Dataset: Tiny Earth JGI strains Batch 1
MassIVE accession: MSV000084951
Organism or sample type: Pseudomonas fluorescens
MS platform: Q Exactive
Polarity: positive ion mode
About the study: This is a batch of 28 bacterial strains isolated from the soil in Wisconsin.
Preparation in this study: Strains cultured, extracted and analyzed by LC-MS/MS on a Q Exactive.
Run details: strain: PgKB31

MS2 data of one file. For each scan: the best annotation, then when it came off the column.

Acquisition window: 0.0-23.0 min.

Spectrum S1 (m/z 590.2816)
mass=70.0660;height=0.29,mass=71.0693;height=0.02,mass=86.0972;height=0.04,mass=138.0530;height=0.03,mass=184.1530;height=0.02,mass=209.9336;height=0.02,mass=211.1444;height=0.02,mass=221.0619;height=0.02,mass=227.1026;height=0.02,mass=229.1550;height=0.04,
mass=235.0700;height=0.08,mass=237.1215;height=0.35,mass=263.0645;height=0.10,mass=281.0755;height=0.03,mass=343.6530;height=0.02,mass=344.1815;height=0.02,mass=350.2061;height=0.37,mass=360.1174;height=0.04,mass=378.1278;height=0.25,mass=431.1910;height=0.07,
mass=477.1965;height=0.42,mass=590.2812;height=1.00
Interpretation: Ion C26H41N5NaO9+, likely [M+Na]+ of C26H41N5O9; structure open. Class: Polypeptides. Estimated probability 0.96. It comes off at 537 s.

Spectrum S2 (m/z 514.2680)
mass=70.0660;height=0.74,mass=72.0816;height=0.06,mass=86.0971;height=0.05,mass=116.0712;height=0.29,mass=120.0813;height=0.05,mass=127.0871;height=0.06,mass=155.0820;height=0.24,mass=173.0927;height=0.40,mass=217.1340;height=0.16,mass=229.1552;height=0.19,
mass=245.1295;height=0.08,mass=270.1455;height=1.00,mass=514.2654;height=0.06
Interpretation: Ion formula C26H36N5O6+; adduct and structure open. Class: Polypeptides. Estimated probability 1.00. It comes off at 433 s.

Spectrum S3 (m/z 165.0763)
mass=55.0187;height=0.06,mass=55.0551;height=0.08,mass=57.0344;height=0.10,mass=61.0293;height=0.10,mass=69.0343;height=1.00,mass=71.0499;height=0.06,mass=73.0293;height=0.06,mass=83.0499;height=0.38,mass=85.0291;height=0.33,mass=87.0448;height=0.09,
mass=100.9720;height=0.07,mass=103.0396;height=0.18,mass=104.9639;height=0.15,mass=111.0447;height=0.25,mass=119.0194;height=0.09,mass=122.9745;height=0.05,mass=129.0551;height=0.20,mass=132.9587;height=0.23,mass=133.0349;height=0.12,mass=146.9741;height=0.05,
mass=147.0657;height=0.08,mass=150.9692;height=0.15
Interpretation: Ion formula C6H13O5+; adduct and structure open. Estimated probability 1.00. It comes off at 540 s.
Candidates, with the chance of each: Mannitol, OCC(O)C(O)C(O)C(O)CO as [M+H-H2O]+: 0.30; 1,5-anhydro-glucitol, OCC1OCC(O)C(O)C1O as [M+H]+: 0.08; 2-(hydroxymethyl)pentane-1,2,3,4,5-pentol, OCC(O)C(O)C(O)(CO)CO as [M+H-H2O]+: 0.04; OCC(O)C(O)C(O)CC(O)O as [M+H-H2O]+ (in silico): 0.03; something else: 0.55

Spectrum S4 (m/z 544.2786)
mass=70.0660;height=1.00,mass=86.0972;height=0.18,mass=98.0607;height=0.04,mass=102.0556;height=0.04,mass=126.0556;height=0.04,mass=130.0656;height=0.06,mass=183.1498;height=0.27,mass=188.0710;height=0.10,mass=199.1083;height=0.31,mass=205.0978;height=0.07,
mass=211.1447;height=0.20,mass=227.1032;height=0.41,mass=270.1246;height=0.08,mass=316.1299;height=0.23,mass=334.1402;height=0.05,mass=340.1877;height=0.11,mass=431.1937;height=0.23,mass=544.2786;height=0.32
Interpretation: Ion C27H38N5O7+, likely [M+H]+ of C27H37N5O7; structure open. Class: Polypeptides. Estimated probability 1.00. It comes off at 512 s.
Candidates for C27H37N5O7 [M+H]+, with the chance of each: CC(C)CC(N)C(=O)N1CCCC1C(=O)NC(CCC(=O)O)C(=O)NC(Cc1c[nH]c2ccccc12)C(=O)O (in silico): 0.09; CCC(C)C(N)C(=O)N1CCCC1C(=O)NC(CCC(=O)O)C(=O)NC(Cc1c[nH]c2ccccc12)C(=O)O (in silico): 0.06; something else: 0.85

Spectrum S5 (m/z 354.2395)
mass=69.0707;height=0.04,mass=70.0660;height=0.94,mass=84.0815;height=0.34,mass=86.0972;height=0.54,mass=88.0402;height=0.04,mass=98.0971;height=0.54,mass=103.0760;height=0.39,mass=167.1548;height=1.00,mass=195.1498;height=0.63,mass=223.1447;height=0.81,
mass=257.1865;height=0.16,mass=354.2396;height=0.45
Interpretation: Ion C18H32N3O4+, likely [M+H]+ of C18H31N3O4; structure open. Class: Carboxylic acids and derivatives. Estimated probability 0.93. It comes off at 555 s.

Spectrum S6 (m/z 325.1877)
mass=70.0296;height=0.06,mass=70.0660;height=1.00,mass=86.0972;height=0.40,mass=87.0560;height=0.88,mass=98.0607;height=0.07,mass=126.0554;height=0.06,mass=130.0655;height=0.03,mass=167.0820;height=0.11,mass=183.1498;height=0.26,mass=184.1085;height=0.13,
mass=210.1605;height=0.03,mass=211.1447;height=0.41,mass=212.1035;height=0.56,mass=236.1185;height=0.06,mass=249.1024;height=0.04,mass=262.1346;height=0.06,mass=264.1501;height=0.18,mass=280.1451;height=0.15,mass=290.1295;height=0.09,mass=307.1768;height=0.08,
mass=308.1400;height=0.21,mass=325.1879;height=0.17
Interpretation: Ion C15H25N4O4+, likely [M+H]+ of C15H24N4O4; structure open. Class: Carboxylic acids and derivatives. Estimated probability 0.94. It comes off at 460 s.

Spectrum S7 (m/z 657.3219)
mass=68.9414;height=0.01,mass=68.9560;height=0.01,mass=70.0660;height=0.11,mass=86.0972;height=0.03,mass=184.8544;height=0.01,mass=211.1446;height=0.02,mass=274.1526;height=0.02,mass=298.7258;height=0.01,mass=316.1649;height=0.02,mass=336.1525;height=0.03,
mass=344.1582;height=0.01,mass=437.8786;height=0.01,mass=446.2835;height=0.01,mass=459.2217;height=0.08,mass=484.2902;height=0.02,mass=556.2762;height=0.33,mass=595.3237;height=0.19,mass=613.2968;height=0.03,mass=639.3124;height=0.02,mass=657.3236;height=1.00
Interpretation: Ion C30H46N6NaO9+, likely [M+Na]+ of C30H46N6O9; structure open. Estimated probability 0.95. It comes off at 471 s.
Candidates for C30H46N6O9 [M+Na]+, with the chance of each: CC(C)CC(NC(=O)C1CCCN1C(=O)C1CCC(=O)N1)C(=O)N1CCCC1C(=O)N1CCCC1C(=O)NC(C(=O)O)C(C)O (in silico): 0.13; CCC(C)C(NC(=O)C1CCCN1C(=O)C1CCC(=O)N1)C(=O)N1CCCC1C(=O)N1CCCC1C(=O)NC(C(=O)O)C(C)O (in silico): 0.07; something else: 0.80

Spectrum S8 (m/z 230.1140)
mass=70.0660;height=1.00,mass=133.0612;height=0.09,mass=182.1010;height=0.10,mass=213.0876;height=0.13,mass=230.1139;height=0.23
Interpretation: Ion formula C9H16N3O4+; adduct and structure open. Class: Peptidomimetics. Possibly formed in the source. Estimated probability 1.00. It comes off at 538 s.

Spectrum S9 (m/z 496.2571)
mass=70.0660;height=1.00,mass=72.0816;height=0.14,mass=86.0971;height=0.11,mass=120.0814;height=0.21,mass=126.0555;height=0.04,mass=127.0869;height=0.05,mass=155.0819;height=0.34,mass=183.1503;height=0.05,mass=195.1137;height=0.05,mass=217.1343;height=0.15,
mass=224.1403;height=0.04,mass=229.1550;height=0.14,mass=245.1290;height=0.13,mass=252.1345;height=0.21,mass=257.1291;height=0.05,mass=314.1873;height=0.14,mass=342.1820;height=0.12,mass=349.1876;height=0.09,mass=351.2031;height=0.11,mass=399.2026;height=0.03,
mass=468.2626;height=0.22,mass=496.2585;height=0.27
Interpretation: Ion C26H34N5O5+, likely [M+H]+ of C26H33N5O5; structure open. Estimated probability 0.97. It comes off at 547 s.

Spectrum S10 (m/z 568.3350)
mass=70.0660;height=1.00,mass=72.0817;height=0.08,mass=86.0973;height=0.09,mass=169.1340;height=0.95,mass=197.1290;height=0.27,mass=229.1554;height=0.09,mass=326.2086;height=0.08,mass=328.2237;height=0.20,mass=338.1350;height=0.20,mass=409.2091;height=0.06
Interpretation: Ion C27H46N5O8+, likely [M+H]+ of C27H45N5O8; structure open. Estimated probability 0.93. It comes off at 530 s.

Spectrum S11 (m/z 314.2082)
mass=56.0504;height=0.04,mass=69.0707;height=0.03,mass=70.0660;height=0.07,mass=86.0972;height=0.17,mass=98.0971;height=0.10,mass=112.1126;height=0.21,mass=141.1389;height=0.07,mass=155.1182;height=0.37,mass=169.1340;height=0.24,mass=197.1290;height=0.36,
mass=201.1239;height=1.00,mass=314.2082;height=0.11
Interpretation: Ion formula C15H28N3O4+; adduct and structure open. Class: Carboxylic acids and derivatives. Possibly formed in the source. Estimated probability 1.00. It comes off at 453 s.

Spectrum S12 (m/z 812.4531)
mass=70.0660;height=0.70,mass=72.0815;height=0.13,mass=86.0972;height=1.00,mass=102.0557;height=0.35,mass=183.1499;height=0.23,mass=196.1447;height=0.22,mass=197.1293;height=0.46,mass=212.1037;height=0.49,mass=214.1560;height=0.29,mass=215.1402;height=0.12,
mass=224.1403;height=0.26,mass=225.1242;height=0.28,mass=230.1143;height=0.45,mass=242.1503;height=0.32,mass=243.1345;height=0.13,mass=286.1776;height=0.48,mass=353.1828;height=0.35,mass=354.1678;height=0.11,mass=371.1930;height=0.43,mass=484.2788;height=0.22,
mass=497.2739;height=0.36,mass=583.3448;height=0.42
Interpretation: Ion C36H62N9O12+, likely [M+H]+ of C36H61N9O12; structure open. Estimated probability 0.94. It comes off at 514 s.

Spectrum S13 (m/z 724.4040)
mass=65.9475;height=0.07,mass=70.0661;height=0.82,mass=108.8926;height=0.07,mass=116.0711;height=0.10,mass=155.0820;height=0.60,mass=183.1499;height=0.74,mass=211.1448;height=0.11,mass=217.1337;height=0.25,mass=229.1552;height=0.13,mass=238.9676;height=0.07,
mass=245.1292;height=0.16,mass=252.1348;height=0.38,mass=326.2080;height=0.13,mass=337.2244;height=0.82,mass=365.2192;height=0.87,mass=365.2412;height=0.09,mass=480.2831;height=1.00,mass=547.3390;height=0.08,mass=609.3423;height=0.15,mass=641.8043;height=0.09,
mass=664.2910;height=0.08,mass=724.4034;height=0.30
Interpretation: Ion C37H54N7O8+, likely [M+H]+ of C37H53N7O8; structure open. Estimated probability 0.95. It comes off at 556 s.
Candidates for C37H53N7O8 [M+H]+, with the chance of each: CCC(C)C(NC(=O)C1CCCN1C(=O)CNC(=O)C1CCCN1C(=O)C(Cc1ccccc1)NC(=O)C1CCCN1)C(=O)N1CCCC1C(=O)O (in silico): 0.09; CC(C)CC(NC(=O)C1CCCN1C(=O)CNC(=O)C1CCCN1C(=O)C(Cc1ccccc1)NC(=O)C1CCCN1)C(=O)N1CCCC1C(=O)O (in silico): 0.03; something else: 0.88

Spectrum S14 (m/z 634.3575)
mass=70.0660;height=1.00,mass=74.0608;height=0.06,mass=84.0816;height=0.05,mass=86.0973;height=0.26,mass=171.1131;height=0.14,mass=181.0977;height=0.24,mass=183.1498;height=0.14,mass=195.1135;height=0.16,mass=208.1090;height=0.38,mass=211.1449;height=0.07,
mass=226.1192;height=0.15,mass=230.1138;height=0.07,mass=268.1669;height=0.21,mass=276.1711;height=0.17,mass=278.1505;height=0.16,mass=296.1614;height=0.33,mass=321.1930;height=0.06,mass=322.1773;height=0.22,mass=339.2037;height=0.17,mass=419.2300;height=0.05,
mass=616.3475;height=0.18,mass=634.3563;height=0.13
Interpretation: Ion C30H48N7O8+, likely [M+H]+ of C30H47N7O8; structure open. Class: Carboxylic acids and derivatives. Estimated probability 0.98. It comes off at 513 s.

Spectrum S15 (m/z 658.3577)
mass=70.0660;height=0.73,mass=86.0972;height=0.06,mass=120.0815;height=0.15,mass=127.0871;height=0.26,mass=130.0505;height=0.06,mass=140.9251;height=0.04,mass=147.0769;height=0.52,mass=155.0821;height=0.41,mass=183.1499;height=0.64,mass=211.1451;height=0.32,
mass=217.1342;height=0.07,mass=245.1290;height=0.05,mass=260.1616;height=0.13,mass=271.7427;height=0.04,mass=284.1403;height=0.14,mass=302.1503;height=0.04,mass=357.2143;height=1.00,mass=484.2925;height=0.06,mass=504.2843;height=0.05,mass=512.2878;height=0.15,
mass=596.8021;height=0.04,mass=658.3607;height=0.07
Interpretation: Ion C32H48N7O8+, likely [M+H]+ of C32H47N7O8; structure open. Class: Polypeptides. Estimated probability 0.96. It comes off at 511 s.

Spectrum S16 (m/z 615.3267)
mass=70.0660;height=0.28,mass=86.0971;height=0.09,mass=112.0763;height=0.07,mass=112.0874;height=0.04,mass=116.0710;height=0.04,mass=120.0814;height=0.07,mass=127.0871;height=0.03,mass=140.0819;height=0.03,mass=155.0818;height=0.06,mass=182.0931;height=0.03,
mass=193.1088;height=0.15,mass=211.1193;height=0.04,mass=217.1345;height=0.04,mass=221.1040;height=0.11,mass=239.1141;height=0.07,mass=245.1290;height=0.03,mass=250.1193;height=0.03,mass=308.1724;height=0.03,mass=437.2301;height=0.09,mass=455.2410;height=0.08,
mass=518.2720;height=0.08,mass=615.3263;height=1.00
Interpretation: Ion C29H43N8O7+, likely [M+H]+ of C29H42N8O7; structure open. Estimated probability 0.95. It comes off at 429 s.

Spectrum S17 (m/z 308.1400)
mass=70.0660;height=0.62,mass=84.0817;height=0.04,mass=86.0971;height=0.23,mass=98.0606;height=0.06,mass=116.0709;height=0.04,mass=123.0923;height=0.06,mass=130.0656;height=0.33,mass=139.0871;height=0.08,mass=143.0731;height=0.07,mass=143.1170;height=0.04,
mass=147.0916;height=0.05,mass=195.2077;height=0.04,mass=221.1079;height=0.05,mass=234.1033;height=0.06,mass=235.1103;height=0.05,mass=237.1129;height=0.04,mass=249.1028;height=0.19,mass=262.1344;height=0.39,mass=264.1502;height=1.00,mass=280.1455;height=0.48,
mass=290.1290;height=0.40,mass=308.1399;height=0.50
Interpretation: Ion formula C18H18N3O2+; adduct and structure open. Estimated probability 0.97. It comes off at 458 s.

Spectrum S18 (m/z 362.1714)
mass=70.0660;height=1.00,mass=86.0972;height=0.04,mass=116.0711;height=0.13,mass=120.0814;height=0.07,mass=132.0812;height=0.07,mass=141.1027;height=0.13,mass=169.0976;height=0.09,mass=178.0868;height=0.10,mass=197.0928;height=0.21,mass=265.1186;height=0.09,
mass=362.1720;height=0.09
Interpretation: Ion C18H24N3O5+, likely [M+H]+ of C18H23N3O5; structure open. Class: Carboxylic acids and derivatives. Estimated probability 0.94. It comes off at 540 s.

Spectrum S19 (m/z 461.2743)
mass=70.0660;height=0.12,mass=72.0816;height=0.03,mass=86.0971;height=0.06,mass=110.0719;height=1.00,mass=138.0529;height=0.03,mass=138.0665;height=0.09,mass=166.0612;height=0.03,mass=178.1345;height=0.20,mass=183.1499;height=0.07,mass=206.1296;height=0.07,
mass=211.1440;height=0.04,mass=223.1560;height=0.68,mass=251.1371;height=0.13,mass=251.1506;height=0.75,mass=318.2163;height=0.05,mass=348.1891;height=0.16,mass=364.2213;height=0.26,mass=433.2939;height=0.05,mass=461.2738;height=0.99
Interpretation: Ion C22H38N4NaO5+, likely [M+Na]+ of C22H38N4O5; structure open. Class: Polypeptides. This ion alone may not settle the call. Estimated probability 0.91. It comes off at 502 s.

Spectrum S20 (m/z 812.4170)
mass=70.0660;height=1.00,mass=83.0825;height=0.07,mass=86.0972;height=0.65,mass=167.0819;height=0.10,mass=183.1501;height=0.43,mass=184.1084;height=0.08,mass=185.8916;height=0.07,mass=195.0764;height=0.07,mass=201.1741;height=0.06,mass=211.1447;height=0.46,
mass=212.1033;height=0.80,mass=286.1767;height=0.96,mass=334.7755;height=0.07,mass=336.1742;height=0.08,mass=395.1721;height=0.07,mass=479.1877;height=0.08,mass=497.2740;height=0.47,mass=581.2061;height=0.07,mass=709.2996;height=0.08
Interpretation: Ion formula C35H58N9O13+; adduct and structure open. Estimated probability 0.94. It comes off at 508 s.
